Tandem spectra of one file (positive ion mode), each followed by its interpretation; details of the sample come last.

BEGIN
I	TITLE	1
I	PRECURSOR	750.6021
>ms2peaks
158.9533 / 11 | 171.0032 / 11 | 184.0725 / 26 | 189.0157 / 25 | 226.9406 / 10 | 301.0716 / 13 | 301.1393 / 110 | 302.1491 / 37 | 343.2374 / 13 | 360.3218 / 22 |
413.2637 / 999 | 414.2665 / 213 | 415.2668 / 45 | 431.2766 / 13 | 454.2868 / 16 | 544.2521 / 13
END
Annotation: Unassigned. It comes off at 495 s.

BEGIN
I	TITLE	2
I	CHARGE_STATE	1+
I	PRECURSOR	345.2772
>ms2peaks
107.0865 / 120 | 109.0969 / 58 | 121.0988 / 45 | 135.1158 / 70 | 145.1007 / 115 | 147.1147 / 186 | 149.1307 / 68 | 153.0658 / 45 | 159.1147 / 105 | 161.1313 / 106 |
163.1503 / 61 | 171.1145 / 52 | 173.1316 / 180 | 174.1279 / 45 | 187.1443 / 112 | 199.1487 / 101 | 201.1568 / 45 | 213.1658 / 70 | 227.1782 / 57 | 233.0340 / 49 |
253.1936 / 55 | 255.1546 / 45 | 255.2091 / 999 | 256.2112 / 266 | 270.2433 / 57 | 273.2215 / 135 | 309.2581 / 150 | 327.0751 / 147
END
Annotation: Ion formula C23H37O2+; adduct and structure open. Likely class: Steroids and steroid derivatives. (p = 0.99). It comes off at 334 s.
Assigned peaks: 309.2581 = C23H33+ loss of 2 H2O | 273.2215 = C19H29O+ loss of C4H8O | 255.2091 = C19H27+ loss of C4H10O2 | 227.1782 = C17H23+ loss of C6H14O2 | 199.1487 = C15H19+ loss of C8H18O2 | 173.1316 = C13H17+ loss of C10H20O2 | 171.1145 = C13H15+ loss of C10H22O2 | 161.1313 = C12H17+ loss of C11H20O2 | 159.1147 = C12H15+ loss of C11H22O2 | 149.1307 = C11H17+ loss of C12H20O2 | 147.1147 = C11H15+ loss of C12H22O2 | 145.1007 = C11H13+ | 135.1158 = C10H15+ | 121.0988 = C9H13+
Candidates for C23H36O2 [M+H]+, with the chance of each: CC(=O)C(C)C1CCC2C3CC=C4CC(O)CCC4(C)C3CCC12C (0.39) | C=C=CC(O)C1CCC2C3CCC4CC(O)CCC4(C)C3CCC12C (0.04) | CC(=O)C(C)C1CCC2C3CCC4C(CCC5(O)CC45)C3CCC12C (0.04) | CC(C1CO1)C1CCC2C3CC=C4CC(O)CCC4(C)C3CCC12C (0.04) | something else (0.49)

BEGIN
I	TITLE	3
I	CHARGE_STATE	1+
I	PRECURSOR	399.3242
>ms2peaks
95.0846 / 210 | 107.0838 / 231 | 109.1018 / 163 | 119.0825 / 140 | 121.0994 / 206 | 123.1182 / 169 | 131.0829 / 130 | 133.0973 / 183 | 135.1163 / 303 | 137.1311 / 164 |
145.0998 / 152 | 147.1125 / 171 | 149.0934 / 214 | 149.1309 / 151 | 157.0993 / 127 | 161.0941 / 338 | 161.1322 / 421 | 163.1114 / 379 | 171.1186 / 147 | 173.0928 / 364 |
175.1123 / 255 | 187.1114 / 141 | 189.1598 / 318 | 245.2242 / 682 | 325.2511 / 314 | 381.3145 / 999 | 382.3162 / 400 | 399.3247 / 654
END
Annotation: Ion formula C27H43O2+; adduct and structure open. (p = 1.00). It comes off at 434 s.
Assigned peaks: 399.3247 = C27H43O2+ (precursor) | 381.3145 = C27H41O+ loss of H2O | 325.2511 = C23H33O+ loss of C4H10O | 245.2242 = C18H29+ loss of C9H14O2 | 187.1114 = C13H15O+ | 175.1123 = C12H15O+ | 163.1114 = C11H15O+ | 161.1322 = C12H17+ | 161.0941 = C11H13O+ | 157.0993 = C12H13+ | 149.1309 = C11H17+ | 145.0998 = C11H13+ | 137.1311 = C10H17+ | 135.1163 = C10H15+ | 121.0994 = C9H13+ | 109.1018 = C8H13+ | 107.0838 = C8H11+ | 95.0846 = C7H11+

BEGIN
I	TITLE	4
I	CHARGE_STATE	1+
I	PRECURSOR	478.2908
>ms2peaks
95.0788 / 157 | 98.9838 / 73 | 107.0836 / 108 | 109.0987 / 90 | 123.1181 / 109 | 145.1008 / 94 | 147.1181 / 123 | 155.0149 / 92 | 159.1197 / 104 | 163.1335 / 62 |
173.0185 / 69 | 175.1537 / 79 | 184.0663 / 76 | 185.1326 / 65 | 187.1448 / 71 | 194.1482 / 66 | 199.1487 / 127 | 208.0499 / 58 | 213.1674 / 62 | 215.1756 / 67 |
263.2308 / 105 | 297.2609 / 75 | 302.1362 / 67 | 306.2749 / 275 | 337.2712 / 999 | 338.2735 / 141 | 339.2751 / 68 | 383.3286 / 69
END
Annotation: Lipid: LPE 18:2 (C23H44NO7P, [M+H]+). It comes off at 343 s.
Assigned peaks: 337.2712 = C21H37O3+ loss of C2H8NO4P | 306.2749 = C20H36NO+ loss of C3H9O6P | 302.1362 = C10H25NO7P+ loss of C13H20 | 199.1487 = C15H19+ | 185.1326 = C14H17+ | 173.0185 = C3H10O6P+ | 163.1335 = C8H19O3+ | 145.1008 = C11H13+ | 107.0836 = C8H11+ | 98.9838 = H4O4P+

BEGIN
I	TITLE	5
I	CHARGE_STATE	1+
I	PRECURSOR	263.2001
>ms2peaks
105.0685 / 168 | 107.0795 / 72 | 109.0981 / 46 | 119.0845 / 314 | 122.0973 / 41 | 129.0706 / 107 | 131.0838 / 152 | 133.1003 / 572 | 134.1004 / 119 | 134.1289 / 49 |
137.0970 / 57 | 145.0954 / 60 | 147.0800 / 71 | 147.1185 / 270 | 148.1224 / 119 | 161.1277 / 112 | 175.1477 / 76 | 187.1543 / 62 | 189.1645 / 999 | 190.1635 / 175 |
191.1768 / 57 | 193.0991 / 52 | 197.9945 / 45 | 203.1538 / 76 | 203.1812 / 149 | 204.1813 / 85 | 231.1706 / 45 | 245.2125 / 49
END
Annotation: Ion formula C17H27O2+; adduct and structure open. (p = 0.99). It comes off at 419 s.
Assigned peaks: 231.1706 = C16H23O+ loss of CH4O | 191.1768 = C14H23+ loss of C3H4O2 | 189.1645 = C14H21+ loss of C3H6O2 | 175.1477 = C13H19+ loss of C4H8O2 | 147.0800 = C10H11O+ loss of C7H16O | 133.1003 = C10H13+ loss of C7H14O2 | 131.0838 = C10H11+ loss of C7H16O2 | 129.0706 = C10H9+ loss of C7H18O2 | 119.0845 = C9H11+ loss of C8H16O2 | 105.0685 = C8H9+ loss of C9H18O2

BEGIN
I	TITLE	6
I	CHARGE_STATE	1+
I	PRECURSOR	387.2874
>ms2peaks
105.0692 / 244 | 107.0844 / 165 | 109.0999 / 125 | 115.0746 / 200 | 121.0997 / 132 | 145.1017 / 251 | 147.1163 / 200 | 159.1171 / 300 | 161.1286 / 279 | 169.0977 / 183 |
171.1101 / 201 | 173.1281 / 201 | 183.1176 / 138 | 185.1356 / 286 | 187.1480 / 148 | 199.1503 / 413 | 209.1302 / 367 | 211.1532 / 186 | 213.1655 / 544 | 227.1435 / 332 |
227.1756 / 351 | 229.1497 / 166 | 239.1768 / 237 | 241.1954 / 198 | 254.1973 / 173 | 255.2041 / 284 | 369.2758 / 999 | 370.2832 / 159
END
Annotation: Ion formula C25H39O3+; adduct and structure open. (p = 0.99). It comes off at 337 s.
Assigned peaks: 369.2758 = C25H37O2+ loss of H2O | 241.1954 = C18H25+ loss of C7H14O3 | 239.1768 = C18H23+ loss of C7H16O3 | 227.1435 = C16H19O+ loss of C9H20O2 | 209.1302 = C16H17+ loss of C9H22O3 | 187.1480 = C14H19+ | 159.1171 = C12H15+ | 147.1163 = C11H15+ | 145.1017 = C11H13+ | 121.0997 = C9H13+ | 115.0746 = C6H11O2+ | 109.0999 = C8H13+ | 107.0844 = C8H11+ | 105.0692 = C8H9+
Candidates for C25H42O5 [M+H-2H2O]+, with the chance of each: Homocholic acid, CC(CCCC(=O)O)C1CCC2C3C(O)CC4CC(O)CCC4(C)C3CC(O)C12C (0.11) | something else (0.89)

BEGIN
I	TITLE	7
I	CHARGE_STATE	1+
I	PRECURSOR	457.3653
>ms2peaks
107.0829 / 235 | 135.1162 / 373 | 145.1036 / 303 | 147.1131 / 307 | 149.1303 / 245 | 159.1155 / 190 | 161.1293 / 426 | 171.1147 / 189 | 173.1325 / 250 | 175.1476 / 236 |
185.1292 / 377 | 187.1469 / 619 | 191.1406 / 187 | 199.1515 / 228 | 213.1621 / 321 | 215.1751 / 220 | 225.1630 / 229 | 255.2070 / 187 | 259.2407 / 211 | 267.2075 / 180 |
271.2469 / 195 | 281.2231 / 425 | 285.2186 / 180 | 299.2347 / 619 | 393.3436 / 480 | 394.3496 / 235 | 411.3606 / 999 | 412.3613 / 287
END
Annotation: Ion formula C30H49O3+; adduct and structure open. (p = 1.00). It comes off at 413 s.
Assigned peaks: 411.3606 = C29H47O+ loss of CH2O2 | 299.2347 = C21H31O+ loss of C9H18O2 | 285.2186 = C20H29O+ loss of C10H20O2 | 281.2231 = C21H29+ loss of C9H20O3 | 267.2075 = C20H27+ loss of C10H22O3 | 259.2407 = C19H31+ loss of C11H18O3 | 255.2070 = C19H27+ | 225.1630 = C17H21+ | 213.1621 = C16H21+ | 191.1406 = C13H19O+ | 187.1469 = C14H19+ | 175.1476 = C13H19+ | 173.1325 = C13H17+ | 171.1147 = C13H15+ | 159.1155 = C12H15+ | 149.1303 = C11H17+ | 135.1162 = C10H15+

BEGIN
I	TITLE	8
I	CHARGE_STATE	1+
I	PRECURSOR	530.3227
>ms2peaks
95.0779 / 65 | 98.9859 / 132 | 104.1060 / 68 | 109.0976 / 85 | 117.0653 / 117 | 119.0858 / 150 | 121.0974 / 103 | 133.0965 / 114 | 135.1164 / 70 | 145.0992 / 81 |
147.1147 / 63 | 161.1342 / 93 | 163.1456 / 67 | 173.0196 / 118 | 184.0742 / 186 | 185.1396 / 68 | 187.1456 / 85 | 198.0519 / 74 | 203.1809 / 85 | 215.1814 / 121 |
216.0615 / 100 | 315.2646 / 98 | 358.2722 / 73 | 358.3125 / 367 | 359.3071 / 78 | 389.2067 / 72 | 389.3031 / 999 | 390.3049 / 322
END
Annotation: Ion formula C27H49NO7P+; adduct and structure open. Likely class: Glycerophospholipids. (p = 1.00). It comes off at 366 s.
Assigned peaks: 389.3031 = C25H41O3+ loss of C2H8NO4P | 389.2067 = C19H34O6P+ loss of C8H15NO | 358.2722 = C23H36NO2+ loss of C4H13O5P | 315.2646 = C22H35O+ | 216.0615 = C5H15NO6P+ | 187.1456 = C14H19+ | 184.0742 = C12H10NO+ | 173.0196 = C3H10O6P+ | 163.1456 = C12H19+ | 147.1147 = C11H15+ | 145.0992 = C11H13+ | 135.1164 = C10H15+ | 119.0858 = C9H11+ | 104.1060 = C5H14NO+

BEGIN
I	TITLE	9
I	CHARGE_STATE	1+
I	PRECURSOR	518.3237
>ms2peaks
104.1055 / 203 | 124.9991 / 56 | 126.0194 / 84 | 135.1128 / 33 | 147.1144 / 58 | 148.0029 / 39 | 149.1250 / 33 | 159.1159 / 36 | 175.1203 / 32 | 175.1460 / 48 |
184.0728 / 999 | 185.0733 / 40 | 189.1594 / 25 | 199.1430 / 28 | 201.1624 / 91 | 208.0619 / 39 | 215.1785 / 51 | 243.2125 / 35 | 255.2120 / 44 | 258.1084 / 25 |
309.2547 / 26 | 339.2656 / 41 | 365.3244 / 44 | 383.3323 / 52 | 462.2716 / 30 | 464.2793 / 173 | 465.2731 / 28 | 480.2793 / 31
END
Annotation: [M+H]+ of LPC 18:3, C26H48NO7P (rule-based lipid annotation). It comes off at 331 s.
Assigned peaks: 215.1785 = C16H23+ | 201.1624 = C15H21+ | 175.1460 = C13H19+ | 147.1144 = C11H15+ | 124.9991 = C2H6O4P+ | 104.1055 = C5H14NO+

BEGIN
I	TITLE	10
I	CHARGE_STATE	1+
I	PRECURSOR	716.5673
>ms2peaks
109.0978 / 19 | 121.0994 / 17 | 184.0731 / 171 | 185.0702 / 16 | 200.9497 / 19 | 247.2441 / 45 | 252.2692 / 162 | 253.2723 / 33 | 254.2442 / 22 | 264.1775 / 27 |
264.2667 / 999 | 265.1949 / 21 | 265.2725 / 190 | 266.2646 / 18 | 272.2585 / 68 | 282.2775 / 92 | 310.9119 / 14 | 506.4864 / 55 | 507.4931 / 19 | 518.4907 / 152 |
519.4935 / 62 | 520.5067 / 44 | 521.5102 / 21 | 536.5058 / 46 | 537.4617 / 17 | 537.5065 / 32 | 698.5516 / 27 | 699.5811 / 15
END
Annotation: C40H78NO9+; most likely C40H77NO9 as [M+H]+. No structure assigned. (p = 0.98). It comes off at 508 s.
Assigned peaks: 520.5067 = C34H66NO2+ loss of C6H12O7 | 518.4907 = C34H64NO2+ loss of C6H14O7 | 506.4864 = C33H64NO2+ | 282.2775 = C18H36NO+ | 272.2585 = C16H34NO2+ | 264.2667 = C18H34N+ | 252.2692 = C17H34N+ | 184.0731 = C12H10NO+

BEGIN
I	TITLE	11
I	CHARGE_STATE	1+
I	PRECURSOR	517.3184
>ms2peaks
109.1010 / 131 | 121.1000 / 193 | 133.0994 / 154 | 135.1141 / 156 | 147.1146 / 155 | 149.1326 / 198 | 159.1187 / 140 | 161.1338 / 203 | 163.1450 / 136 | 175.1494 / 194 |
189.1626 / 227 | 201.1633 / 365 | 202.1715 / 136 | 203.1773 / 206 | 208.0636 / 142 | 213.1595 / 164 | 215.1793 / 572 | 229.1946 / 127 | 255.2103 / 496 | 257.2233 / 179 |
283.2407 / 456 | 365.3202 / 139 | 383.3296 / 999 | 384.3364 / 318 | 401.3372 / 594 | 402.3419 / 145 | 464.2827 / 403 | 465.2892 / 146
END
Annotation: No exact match. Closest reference: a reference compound, CC(CCCC(C)(O)COS(=O)(=O)O)C1CCC2C3C(O)CC4CC(O)CCC4(C)C3CC(O)C12C ([M+H-H2O]+ 515.3037), shifted by +2.0157 (+H2). Ion formula C27H49O7S+. The scaffold is a hypothesis. It comes off at 311 s.
Assigned peaks: 383.3296 = C24H47OS+ loss of C3H2O6 | 365.3202 = C24H45S+ loss of C3H4O7 | 257.2233 = C19H29+ | 229.1946 = C17H25+ | 203.1773 = C15H23+ | 201.1633 = C15H21+ | 189.1626 = C14H21+ | 175.1494 = C10H23S+ | 161.1338 = C9H21S+ | 159.1187 = C9H19S+ | 149.1326 = C11H17+ | 147.1146 = C11H15+ | 133.0994 = C10H13+ | 121.1000 = C9H13+ | 109.1010 = C8H13+

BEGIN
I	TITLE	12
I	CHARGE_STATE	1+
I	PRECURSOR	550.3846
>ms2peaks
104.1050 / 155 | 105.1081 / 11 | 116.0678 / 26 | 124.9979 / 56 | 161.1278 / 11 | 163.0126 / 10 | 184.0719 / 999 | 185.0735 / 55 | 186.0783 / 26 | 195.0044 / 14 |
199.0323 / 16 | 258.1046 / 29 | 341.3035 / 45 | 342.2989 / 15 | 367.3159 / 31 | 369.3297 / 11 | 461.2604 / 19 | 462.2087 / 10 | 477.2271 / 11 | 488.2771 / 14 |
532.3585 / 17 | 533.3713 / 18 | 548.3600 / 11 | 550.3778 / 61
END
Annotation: [M+H]+ of LPC 20:1, C28H56NO7P (rule-based lipid annotation). Double-bond position and branching are not determined. It comes off at 391 s.
Assigned peaks: 550.3778 = C28H57NO7P+ (precursor) | 341.3035 = C21H41O3+ | 184.0719 = C5H15NO4P+ | 124.9979 = C2H6O4P+ | 104.1050 = C5H14NO+

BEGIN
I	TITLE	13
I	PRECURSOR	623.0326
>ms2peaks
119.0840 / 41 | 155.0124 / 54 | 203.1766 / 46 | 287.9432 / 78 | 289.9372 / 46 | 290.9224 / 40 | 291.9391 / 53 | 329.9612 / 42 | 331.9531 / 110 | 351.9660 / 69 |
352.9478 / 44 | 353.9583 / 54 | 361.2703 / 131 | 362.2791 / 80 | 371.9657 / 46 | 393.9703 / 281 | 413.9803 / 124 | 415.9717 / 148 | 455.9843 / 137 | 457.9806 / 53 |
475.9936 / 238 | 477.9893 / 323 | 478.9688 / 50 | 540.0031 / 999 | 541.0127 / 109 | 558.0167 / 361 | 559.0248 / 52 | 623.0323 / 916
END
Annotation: No confident match or formula. It comes off at 350 s.

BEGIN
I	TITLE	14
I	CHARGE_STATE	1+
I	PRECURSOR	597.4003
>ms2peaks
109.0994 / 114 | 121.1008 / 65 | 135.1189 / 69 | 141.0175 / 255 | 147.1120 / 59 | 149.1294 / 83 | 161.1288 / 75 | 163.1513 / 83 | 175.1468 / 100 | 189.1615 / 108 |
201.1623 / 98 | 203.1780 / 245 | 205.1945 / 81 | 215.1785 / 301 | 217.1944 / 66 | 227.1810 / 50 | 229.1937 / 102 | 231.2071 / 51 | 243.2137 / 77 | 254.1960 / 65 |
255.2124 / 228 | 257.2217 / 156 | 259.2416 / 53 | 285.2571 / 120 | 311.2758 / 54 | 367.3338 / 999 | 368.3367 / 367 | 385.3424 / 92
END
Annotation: C33H57O9+; most likely C33H56O9 as [M+H]+. No structure assigned. Likely class: Steroids and steroid derivatives. (p = 0.96). It comes off at 339 s.
Assigned peaks: 385.3424 = C27H45O+ | 367.3338 = C27H43+ | 285.2571 = C21H33+ | 259.2416 = C19H31+ | 231.2071 = C17H27+ | 229.1937 = C17H25+ | 217.1944 = C16H25+ | 215.1785 = C16H23+ | 205.1945 = C15H25+ | 203.1780 = C15H23+ | 201.1623 = C15H21+ | 189.1615 = C14H21+ | 175.1468 = C13H19+ | 141.0175 = C6H5O4+ | 121.1008 = C9H13+ | 109.0994 = C8H13+

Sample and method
Source given for the study: animalia
Mass spectrometer: maXis
Preparation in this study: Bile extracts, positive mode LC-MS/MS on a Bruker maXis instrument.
Method: positive mode LC-MS/MS, maXis
Material: bile
Dataset: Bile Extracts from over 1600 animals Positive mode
Tags: Bile Acids, Animals, Bile Salts
